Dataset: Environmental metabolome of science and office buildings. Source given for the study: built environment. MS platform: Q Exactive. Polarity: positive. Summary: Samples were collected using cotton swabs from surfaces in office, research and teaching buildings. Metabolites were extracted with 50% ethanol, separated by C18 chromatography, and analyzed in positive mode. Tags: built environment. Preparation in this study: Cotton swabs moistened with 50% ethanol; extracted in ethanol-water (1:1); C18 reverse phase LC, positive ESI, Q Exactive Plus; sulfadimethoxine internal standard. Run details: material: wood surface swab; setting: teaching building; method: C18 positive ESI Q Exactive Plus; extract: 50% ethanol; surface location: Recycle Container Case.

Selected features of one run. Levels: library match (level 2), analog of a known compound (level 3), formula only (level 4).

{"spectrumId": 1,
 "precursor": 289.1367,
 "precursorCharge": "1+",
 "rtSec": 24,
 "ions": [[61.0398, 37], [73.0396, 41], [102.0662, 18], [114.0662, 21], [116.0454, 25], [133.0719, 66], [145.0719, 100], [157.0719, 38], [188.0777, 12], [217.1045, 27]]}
The ion is C8H17N8O4+.
Peaks:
- m/z 217.1045 C6H13N6O3+ (C2H4N2O lost)
- m/z 188.0777 C5H10N5O3+ (C3H7N3O lost)
- m/z 157.0719 C5H9N4O2+ (C3H8N4O2 lost)
- m/z 145.0719 C4H9N4O2+ (C4H8N4O2 lost)
- m/z 116.0454 C3H6N3O2+ (C5H11N5O2 lost)
- m/z 114.0662 C4H8N3O+ (C4H9N5O3 lost)
- m/z 102.0662 C3H8N3O+ (C5H9N5O3 lost)
- m/z 73.0396 C2H5N2O+

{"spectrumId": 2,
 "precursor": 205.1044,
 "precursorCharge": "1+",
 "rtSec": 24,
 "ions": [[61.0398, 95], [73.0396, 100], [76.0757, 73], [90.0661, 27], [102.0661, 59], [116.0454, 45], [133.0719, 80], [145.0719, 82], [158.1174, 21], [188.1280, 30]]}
The ion is C5H13N6O3+. May be an in-source fragment.
Peaks:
- m/z 145.0719 C4H9N4O2+ (CH4N2O lost)
- m/z 116.0454 C3H6N3O2+ (C2H7N3O lost)
- m/z 102.0661 C3H8N3O+ (C2H5N3O2 lost)
- m/z 73.0396 C2H5N2O+ (C3H8N4O2 lost)

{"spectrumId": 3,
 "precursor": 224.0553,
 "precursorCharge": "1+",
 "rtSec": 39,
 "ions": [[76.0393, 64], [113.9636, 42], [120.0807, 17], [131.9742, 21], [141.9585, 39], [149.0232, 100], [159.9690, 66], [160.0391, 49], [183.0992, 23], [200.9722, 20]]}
Likely formula C10H9NO5 ([M+H]+, ion C10H10NO5+). Likely class: Carboxylic acids and derivatives.
Possible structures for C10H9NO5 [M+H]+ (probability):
- 2-(carboxymethylcarbamoyl)benzoic acid, O=C(O)CNC(=O)c1ccccc1C(=O)O: 49%
- 2-(1,1-dihydroxy-3-oxoisoindol-2-yl)acetic acid, O=C(O)CN1C(=O)c2ccccc2C1(O)O: 3%
- none of these: 48%
Peaks:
- m/z 160.0391 C9H6NO2+ (CH2O2 + H2O lost)
- m/z 149.0232 C8H5O3+ (C2H5NO2 lost)
- m/z 76.0393 C2H6NO2+ (C8H4O3 lost)

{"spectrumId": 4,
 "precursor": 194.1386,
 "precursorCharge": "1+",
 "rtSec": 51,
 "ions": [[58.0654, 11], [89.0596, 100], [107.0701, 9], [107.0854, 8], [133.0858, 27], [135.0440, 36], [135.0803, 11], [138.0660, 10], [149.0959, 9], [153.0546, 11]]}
The ion is C8H20NO4+.
Peaks:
- m/z 133.0858 C6H13O3+ (C2H7NO lost)
- m/z 107.0701 C4H11O3+ (C4H9NO lost)
- m/z 89.0596 C4H9O2+ (C4H11NO2 lost)

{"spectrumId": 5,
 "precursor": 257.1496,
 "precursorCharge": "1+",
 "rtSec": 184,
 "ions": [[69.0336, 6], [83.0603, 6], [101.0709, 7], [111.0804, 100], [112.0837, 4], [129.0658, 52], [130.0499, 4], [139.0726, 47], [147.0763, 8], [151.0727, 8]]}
Likely formula C12H20N2O4 ([M+H]+, ion C12H21N2O4+). Likely class: Carboxylic acids and derivatives.
Possible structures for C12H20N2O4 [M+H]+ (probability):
- N(2)-[(2E)-3-methylhex-2-enoyl]-glutamine, CCCC(C)=CC(=O)NC(CCC(N)=O)C(=O)O: 17%
- none of these: 83%
Peaks:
- m/z 147.0763 C5H11N2O3+ (C7H10O lost)
- m/z 130.0499 C5H8NO3+ (C7H13NO lost)
- m/z 129.0658 C5H9N2O2+ (C7H12O2 lost)
- m/z 111.0804 C7H11O+ (C5H10N2O3 lost)
- m/z 101.0709 C4H9N2O+ (C8H12O3 lost)
- m/z 83.0603 C4H7N2+ (C8H14O4 lost)
- m/z 69.0336 C4H5O+ (C8H16N2O3 lost)

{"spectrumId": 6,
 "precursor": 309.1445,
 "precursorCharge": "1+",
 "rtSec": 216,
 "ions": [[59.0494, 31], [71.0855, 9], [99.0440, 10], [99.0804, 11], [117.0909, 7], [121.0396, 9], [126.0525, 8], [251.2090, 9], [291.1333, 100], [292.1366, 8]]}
Likely formula C15H20N2O5 ([M+H]+, ion C15H21N2O5+).
Peaks:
- m/z 291.1333 C15H19N2O4+ (H2O lost)
- m/z 121.0396 C6H5N2O+ (C9H16O4 lost)
- m/z 117.0909 C6H13O2+ (C9H8N2O3 lost)
- m/z 99.0804 C6H11O+
- m/z 99.0440 C5H7O2+
- m/z 71.0855 C5H11+
- m/z 59.0494 C3H7O+

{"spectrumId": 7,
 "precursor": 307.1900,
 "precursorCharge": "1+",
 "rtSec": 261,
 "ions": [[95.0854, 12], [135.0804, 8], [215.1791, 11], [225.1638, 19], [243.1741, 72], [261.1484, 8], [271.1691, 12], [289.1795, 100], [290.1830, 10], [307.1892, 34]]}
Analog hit: a known compound | C=CC1(C)CC(O)C2(CCC3C(C)(C(=O)O)CCCC3(C)C2=O)C1 | [M+H]+ | delta -28.0313 | -C2H4. Formula C18H26O4, [M+H]+. The scaffold is a hypothesis.
Peaks:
- m/z 307.1892 precursor
- m/z 289.1795 C18H25O3+ (H2O lost)
- m/z 271.1691 C18H23O2+ (2 H2O lost)
- m/z 243.1741 C17H23O+ (CH2O2 + H2O lost)
- m/z 225.1638 C17H21+ (CH6O4 lost)
- m/z 215.1791 C16H23+ (C2H4O4 lost)
- m/z 135.0804 C9H11O+ (C9H16O3 lost)
- m/z 95.0854 C7H11+

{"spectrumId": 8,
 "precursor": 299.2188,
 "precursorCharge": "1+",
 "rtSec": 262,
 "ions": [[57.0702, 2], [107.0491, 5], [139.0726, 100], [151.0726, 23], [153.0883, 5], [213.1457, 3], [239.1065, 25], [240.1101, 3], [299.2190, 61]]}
Likely formula C13H26N6O2 ([M+H]+, ion C13H27N6O2+). Likely class: Triazines.
Possible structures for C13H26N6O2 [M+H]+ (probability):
- 2-N,4-N-bis(butoxymethyl)-1,3,5-triazine-2,4,6-triamine, CCCCOCNc1nc(N)nc(NCOCCCC)n1: 42%
- 2-N,2-N-bis(butoxymethyl)-1,3,5-triazine-2,4,6-triamine, CCCCOCN(COCCCC)c1nc(N)nc(N)n1: 22%
- none of these: 36%
Peaks:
- m/z 299.2190 precursor
- m/z 107.0491 C7H7O+ (C6H20N6O lost)

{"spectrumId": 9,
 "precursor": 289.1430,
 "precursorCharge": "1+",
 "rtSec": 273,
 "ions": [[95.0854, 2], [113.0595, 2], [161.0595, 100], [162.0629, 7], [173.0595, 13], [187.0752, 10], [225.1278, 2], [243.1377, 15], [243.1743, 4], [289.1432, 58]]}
The ion is C17H21O4+. Likely class: Prenol lipids.
Peaks:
- m/z 289.1432 precursor
- m/z 243.1377 C16H19O2+ (CH2O2 lost)
- m/z 187.0752 C12H11O2+ (C5H10O2 lost)
- m/z 173.0595 C11H9O2+ (C6H12O2 lost)
- m/z 161.0595 C10H9O2+ (C7H12O2 lost)

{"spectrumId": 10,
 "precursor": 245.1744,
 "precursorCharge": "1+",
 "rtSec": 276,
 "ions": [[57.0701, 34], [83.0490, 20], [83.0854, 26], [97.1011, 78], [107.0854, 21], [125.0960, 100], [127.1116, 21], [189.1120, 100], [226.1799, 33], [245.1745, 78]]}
Likely formula C13H24O4 ([M+H]+, ion C13H25O4+). Likely class: Fatty Acyls.
Possible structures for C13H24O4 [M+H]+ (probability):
- 9-butoxy-9-oxononanoic acid, CCCCOC(=O)CCCCCCCC(=O)O (in silico): 16%
- none of these: 84%
Peaks:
- m/z 245.1745 precursor
- m/z 189.1120 C9H17O4+ (C4H8 lost)
- m/z 127.1116 C8H15O+ (C5H10O3 lost)
- m/z 125.0960 C8H13O+ (C5H12O3 lost)
- m/z 107.0854 C8H11+ (C5H14O4 lost)
- m/z 97.1011 C7H13+ (C6H12O4 lost)
- m/z 83.0854 C6H11+ (C7H14O4 lost)
- m/z 83.0490 C5H7O+ (C8H18O3 lost)
- m/z 57.0701 C4H9+ (C9H16O4 lost)

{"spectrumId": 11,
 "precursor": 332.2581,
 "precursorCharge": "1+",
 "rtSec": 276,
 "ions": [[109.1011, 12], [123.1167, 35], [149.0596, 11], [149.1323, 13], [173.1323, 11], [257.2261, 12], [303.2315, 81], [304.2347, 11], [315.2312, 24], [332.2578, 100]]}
The ion is C21H34NO2+.
Peaks:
- m/z 332.2578 precursor
- m/z 315.2312 C21H31O2+ (NH3 lost)
- m/z 303.2315 C20H31O2+ (CH3N lost)
- m/z 257.2261 C19H29+ (C2H5NO2 lost)
- m/z 173.1323 C13H17+ (C8H17NO2 lost)
- m/z 149.1323 C11H17+ (C10H17NO2 lost)
- m/z 149.0596 C9H9O2+ (C12H25N lost)
- m/z 123.1167 C9H15+
- m/z 109.1011 C8H13+

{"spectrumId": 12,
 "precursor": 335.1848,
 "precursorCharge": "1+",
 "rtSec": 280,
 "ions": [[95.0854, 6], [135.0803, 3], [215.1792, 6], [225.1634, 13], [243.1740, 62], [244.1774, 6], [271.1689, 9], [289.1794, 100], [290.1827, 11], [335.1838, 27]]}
The ion is C19H27O5+.
Peaks:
- m/z 335.1838 precursor
- m/z 289.1794 C18H25O3+ (CH2O2 lost)
- m/z 271.1689 C18H23O2+ (CH2O2 + H2O lost)
- m/z 243.1740 C17H23O+ (C2H4O4 lost)
- m/z 225.1634 C17H21+ (C2H6O5 lost)
- m/z 215.1792 C16H23+ (C3H4O5 lost)
- m/z 95.0854 C7H11+

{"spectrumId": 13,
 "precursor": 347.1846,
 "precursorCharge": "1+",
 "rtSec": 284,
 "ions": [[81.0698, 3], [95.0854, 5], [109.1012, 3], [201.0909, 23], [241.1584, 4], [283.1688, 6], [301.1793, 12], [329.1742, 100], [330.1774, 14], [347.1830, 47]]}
The ion is C20H27O5+. Likely class: Prenol lipids.
Peaks:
- m/z 347.1830 precursor
- m/z 329.1742 C20H25O4+ (H2O lost)
- m/z 301.1793 C19H25O3+ (CH2O2 lost)
- m/z 283.1688 C19H23O2+ (CH2O2 + H2O lost)
- m/z 201.0909 C13H13O2+ (C7H14O3 lost)
- m/z 95.0854 C7H11+

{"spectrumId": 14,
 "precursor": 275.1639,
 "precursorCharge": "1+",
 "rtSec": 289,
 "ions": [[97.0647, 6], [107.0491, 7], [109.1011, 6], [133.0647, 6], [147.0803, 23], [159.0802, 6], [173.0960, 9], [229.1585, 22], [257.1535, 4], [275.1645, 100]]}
The ion is C17H23O3+. May be an in-source fragment.
Peaks:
- m/z 275.1645 precursor
- m/z 257.1535 C17H21O2+ (H2O lost)
- m/z 229.1585 C16H21O+ (CH2O2 lost)
- m/z 173.0960 C12H13O+ (C5H10O2 lost)
- m/z 159.0802 C11H11O+ (C6H12O2 lost)
- m/z 147.0803 C10H11O+ (C7H12O2 lost)
- m/z 133.0647 C9H9O+ (C8H14O2 lost)
- m/z 109.1011 C8H13+ (C9H10O3 lost)
- m/z 107.0491 C7H7O+ (C10H16O2 lost)
- m/z 97.0647 C6H9O+ (C11H14O2 lost)

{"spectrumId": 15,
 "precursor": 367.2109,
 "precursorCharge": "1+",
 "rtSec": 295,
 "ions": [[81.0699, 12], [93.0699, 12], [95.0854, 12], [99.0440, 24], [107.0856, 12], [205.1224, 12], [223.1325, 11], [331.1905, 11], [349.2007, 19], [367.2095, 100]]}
The ion is C20H31O6+.
Peaks:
- m/z 367.2095 precursor
- m/z 349.2007 C20H29O5+ (H2O lost)
- m/z 331.1905 C20H27O4+ (2 H2O lost)
- m/z 223.1325 C13H19O3+ (C7H12O3 lost)
- m/z 205.1224 C13H17O2+ (C7H14O4 lost)
- m/z 107.0856 C8H11+
- m/z 99.0440 C5H7O2+
- m/z 95.0854 C7H11+
- m/z 93.0699 C7H9+
- m/z 81.0699 C6H9+

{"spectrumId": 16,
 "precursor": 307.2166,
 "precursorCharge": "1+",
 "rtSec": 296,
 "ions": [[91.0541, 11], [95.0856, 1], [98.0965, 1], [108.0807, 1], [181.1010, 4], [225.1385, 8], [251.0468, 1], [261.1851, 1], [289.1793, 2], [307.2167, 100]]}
Likely formula C21H26N2 ([M+H]+, ion C21H27N2+).
Peaks:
- m/z 307.2167 precursor
- m/z 225.1385 C15H17N2+ (C6H10 lost)
- m/z 181.1010 C14H13+ (C7H14N2 lost)
- m/z 108.0807 C7H10N+ (C14H17N lost)
- m/z 98.0965 C6H12N+
- m/z 95.0856 C7H11+
- m/z 91.0541 C7H7+

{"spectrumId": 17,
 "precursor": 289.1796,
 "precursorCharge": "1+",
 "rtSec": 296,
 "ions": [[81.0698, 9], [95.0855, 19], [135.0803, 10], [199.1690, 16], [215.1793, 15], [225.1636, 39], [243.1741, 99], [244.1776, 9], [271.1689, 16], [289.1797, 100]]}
Level 3: related to the [M+H-H2O]+ ion of 7-hydroxy-1,4a-dimethyl-9-oxo-7-propan-2-yl-2,3,4,4b,5,6,10,10a-octahydrophenanthrene-1-carboxylic acid, CC(C)C1(O)C=C2C(=O)CC3C(C)(C(=O)O)CCCC3(C)C2CC1, with -C2H4 (-28.0313 Da). That gives C18H25O3+. The scaffold is a hypothesis.
Peaks:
- m/z 289.1797 precursor
- m/z 271.1689 C18H23O2+ (H2O lost)
- m/z 243.1741 C17H23O+ (CH2O2 lost)
- m/z 225.1636 C17H21+ (CH2O2 + H2O lost)
- m/z 215.1793 C16H23+ (C2H2O3 lost)
- m/z 135.0803 C9H11O+ (C9H14O2 lost)
- m/z 95.0855 C7H11+ (C11H14O3 lost)
- m/z 81.0698 C6H9+

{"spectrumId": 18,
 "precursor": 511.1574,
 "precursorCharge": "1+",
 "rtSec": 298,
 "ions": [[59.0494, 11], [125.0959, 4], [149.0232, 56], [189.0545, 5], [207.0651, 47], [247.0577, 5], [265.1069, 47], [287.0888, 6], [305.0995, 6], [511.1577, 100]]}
Likely formula C25H28O10 ([M+Na]+, ion C25H28NaO10+).
Possible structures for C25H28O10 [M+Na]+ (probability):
- CC(O)COC(=O)c1ccc(C(=O)OCC(C)OC(=O)c2ccc(C(=O)OCC(C)O)cc2)cc1: 25%
- CC(O)COC(=O)c1ccccc1C(=O)OCC(C)OC(=O)c1ccccc1C(=O)OCC(C)O (in silico): 6%
- none of these: 69%
Peaks:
- m/z 511.1577 precursor
- m/z 305.0995 C14H18NaO6+
- m/z 287.0888 C14H16NaO5+
- m/z 265.1069 C14H17O5+
- m/z 247.0577 C11H12NaO5+
- m/z 207.0651 C11H11O4+
- m/z 189.0545 C11H9O3+
- m/z 149.0232 C8H5O3+
- m/z 125.0959 C8H13O+
- m/z 59.0494 C3H7O+

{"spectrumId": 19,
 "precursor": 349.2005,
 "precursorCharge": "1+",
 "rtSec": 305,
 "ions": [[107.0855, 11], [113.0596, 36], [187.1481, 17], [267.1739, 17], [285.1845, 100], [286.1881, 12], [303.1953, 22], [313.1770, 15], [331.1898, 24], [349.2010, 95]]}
The ion is C20H29O5+.
Peaks:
- m/z 349.2010 precursor
- m/z 331.1898 C20H27O4+ (H2O lost)
- m/z 303.1953 C19H27O3+ (CH2O2 lost)
- m/z 285.1845 C19H25O2+ (CH2O2 + H2O lost)
- m/z 267.1739 C19H23O+ (CH6O4 lost)
- m/z 187.1481 C14H19+ (C6H10O5 lost)
- m/z 113.0596 C6H9O2+
- m/z 107.0855 C8H11+

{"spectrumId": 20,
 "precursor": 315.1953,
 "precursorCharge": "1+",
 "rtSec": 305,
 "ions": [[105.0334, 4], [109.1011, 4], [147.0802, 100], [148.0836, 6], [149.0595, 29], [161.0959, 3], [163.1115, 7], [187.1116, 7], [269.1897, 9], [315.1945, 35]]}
The ion is C20H27O3+.
Peaks:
- m/z 315.1945 precursor
- m/z 269.1897 C19H25O+ (CH2O2 lost)
- m/z 187.1116 C13H15O+ (C7H12O2 lost)
- m/z 163.1115 C11H15O+ (C9H12O2 lost)
- m/z 149.0595 C9H9O2+ (C11H18O lost)
- m/z 147.0802 C10H11O+ (C10H16O2 lost)

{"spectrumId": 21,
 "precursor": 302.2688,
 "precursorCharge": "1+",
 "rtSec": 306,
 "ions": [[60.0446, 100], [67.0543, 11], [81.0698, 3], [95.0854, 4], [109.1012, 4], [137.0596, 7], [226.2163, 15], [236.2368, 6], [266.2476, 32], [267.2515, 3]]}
The ion is C17H36NO3+.
Peaks:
- m/z 266.2476 C17H32NO+ (2 H2O lost)
- m/z 236.2368 C16H30N+ (CH6O3 lost)
- m/z 226.2163 C14H28NO+ (C3H8O2 lost)
- m/z 67.0543 C5H7+
- m/z 60.0446 C2H6NO+

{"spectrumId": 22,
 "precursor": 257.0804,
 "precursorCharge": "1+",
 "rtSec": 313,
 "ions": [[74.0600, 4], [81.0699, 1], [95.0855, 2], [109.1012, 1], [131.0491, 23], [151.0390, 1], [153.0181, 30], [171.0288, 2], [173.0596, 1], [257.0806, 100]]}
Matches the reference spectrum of Pinocembrin. Formula C15H12O4, ion [M+H]+, structure c1c(O)cc2c(c1O)C(=O)CC(c1ccccc1)O2. (Phenylpropanoids and polyketides / Flavonoids).
Peaks:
- m/z 257.0806 precursor
- m/z 173.0596 C11H9O2+ (C4H4O2 lost)
- m/z 153.0181 C7H5O4+ (C8H8 lost)
- m/z 151.0390 C8H7O3+ (C7H6O lost)
- m/z 131.0491 C9H7O+ (C6H6O3 lost)

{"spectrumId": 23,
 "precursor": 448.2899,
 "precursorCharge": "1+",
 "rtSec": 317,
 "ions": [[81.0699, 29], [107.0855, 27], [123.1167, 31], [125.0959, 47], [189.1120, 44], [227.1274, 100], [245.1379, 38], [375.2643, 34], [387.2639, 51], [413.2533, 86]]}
The ion is C22H42NO8+.
Peaks:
- m/z 413.2533 C22H37O7+ (H2O + NH3 lost)
- m/z 245.1379 C12H21O5+
- m/z 227.1274 C12H19O4+
- m/z 189.1120 C9H17O4+
- m/z 125.0959 C8H13O+
- m/z 123.1167 C9H15+
- m/z 107.0855 C8H11+
- m/z 81.0699 C6H9+

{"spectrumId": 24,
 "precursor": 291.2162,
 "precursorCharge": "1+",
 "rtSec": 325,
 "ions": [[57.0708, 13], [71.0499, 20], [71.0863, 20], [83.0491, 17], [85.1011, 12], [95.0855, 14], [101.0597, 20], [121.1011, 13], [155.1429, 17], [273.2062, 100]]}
Likely formula C15H30O5 ([M+H]+, ion C15H31O5+). Likely class: Fatty Acyls.
Possible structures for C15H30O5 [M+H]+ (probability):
- [3-hydroxy-2,2-bis(hydroxymethyl)propyl] decanoate, CCCCCCCCCC(=O)OCC(CO)(CO)CO: 20%
- none of these: 80%
Peaks:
- m/z 273.2062 C15H29O4+ (H2O lost)
- m/z 155.1429 C10H19O+ (C5H12O4 lost)
- m/z 121.1011 C9H13+ (C6H18O5 lost)
- m/z 101.0597 C5H9O2+ (C10H22O3 lost)
- m/z 95.0855 C7H11+ (C8H20O5 lost)
- m/z 85.1011 C6H13+
- m/z 83.0491 C5H7O+
- m/z 71.0863 C5H11+
- m/z 71.0499 C4H7O+

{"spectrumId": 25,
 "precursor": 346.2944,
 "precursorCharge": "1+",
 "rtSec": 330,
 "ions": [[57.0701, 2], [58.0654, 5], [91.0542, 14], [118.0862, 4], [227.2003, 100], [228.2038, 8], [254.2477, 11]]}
Precursor ion composition C19H40NO4+; no structure assigned.
Peaks:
- m/z 254.2477 C16H32NO+ (C3H8O3 lost)
- m/z 227.2003 C14H27O2+ (C5H13NO2 lost)
- m/z 91.0542 C7H7+

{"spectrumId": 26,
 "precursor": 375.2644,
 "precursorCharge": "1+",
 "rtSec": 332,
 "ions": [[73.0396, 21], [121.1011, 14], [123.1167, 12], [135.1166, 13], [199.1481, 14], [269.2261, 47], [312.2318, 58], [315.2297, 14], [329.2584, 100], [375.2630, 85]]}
Ion formula probably C22H35N2O3+.
Peaks:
- m/z 375.2630 precursor
- m/z 329.2584 C21H33N2O+ (CH2O2 lost)
- m/z 312.2318 C21H30NO+ (CH5NO2 lost)
- m/z 269.2261 C20H29+ (C2H6N2O3 lost)
- m/z 199.1481 C15H19+ (C7H16N2O3 lost)
- m/z 135.1166 C10H15+
- m/z 123.1167 C9H15+
- m/z 121.1011 C9H13+
- m/z 73.0396 C2H5N2O+

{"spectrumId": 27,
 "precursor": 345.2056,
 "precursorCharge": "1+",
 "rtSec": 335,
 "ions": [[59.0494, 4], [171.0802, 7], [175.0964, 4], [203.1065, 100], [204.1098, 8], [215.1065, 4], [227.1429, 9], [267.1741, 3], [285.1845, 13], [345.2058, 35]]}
Likely formula C21H28O4 ([M+H]+, ion C21H29O4+).
Possible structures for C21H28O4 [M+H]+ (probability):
- Methyl 15-hydroxy-7-oxodehydroabietate, COC(=O)C1(C)CCCC2(C)c3ccc(C(C)(C)O)cc3C(=O)CC12: 38%
- COC(=O)C1(C)CCCC2(C)c3cc(OC)c(C(C)=O)cc3CCC12: 27%
- COC(=O)C1(C)CCCC2(C)c3cc(O)c(C(C)C)cc3C(=O)CC12: 5%
- none of these: 30%
Peaks:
- m/z 345.2058 precursor
- m/z 285.1845 C19H25O2+ (C2H4O2 lost)
- m/z 227.1429 C16H19O+ (C5H10O3 lost)
- m/z 203.1065 C13H15O2+ (C8H14O2 lost)
- m/z 175.0964 C8H15O4+ (C13H14 lost)
- m/z 171.0802 C12H11O+ (C9H18O3 lost)
- m/z 59.0494 C3H7O+

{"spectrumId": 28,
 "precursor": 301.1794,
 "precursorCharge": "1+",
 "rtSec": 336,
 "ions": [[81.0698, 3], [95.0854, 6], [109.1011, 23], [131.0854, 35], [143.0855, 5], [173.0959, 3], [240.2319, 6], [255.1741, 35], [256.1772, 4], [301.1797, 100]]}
The ion is C19H25O3+. Likely class: Prenol lipids.
Peaks:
- m/z 301.1797 precursor
- m/z 255.1741 C18H23O+ (CH2O2 lost)
- m/z 173.0959 C12H13O+ (C7H12O2 lost)
- m/z 143.0855 C11H11+ (C8H14O3 lost)
- m/z 131.0854 C10H11+ (C9H14O3 lost)
- m/z 109.1011 C8H13+ (C11H12O3 lost)
- m/z 95.0854 C7H11+
- m/z 81.0698 C6H9+

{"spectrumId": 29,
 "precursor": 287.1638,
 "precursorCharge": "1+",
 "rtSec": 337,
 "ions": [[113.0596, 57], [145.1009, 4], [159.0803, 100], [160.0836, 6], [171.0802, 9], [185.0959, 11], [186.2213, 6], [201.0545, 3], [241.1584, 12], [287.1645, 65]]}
The ion is C18H23O3+. Likely class: Prenol lipids.
Peaks:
- m/z 287.1645 precursor
- m/z 241.1584 C17H21O+ (CH2O2 lost)
- m/z 185.0959 C13H13O+ (C5H10O2 lost)
- m/z 171.0802 C12H11O+ (C6H12O2 lost)
- m/z 159.0803 C11H11O+ (C7H12O2 lost)
- m/z 113.0596 C6H9O2+ (C12H14O lost)

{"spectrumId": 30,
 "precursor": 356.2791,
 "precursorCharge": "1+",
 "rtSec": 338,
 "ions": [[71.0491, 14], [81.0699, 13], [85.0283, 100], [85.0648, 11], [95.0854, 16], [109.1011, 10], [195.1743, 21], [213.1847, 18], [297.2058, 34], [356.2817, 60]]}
Level 3: CAR 13:1 | C20H37NO4 | [M+H]+.
Peaks:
- m/z 356.2817 precursor
- m/z 297.2058 C17H29O4+ (C3H9N lost)
- m/z 213.1847 C13H25O2+ (C7H13NO2 lost)
- m/z 195.1743 C13H23O+ (C7H15NO3 lost)
- m/z 109.1011 C8H13+
- m/z 95.0854 C7H11+
- m/z 85.0648 C5H9O+
- m/z 85.0283 C4H5O2+
- m/z 81.0699 C6H9+
- m/z 71.0491 C4H7O+
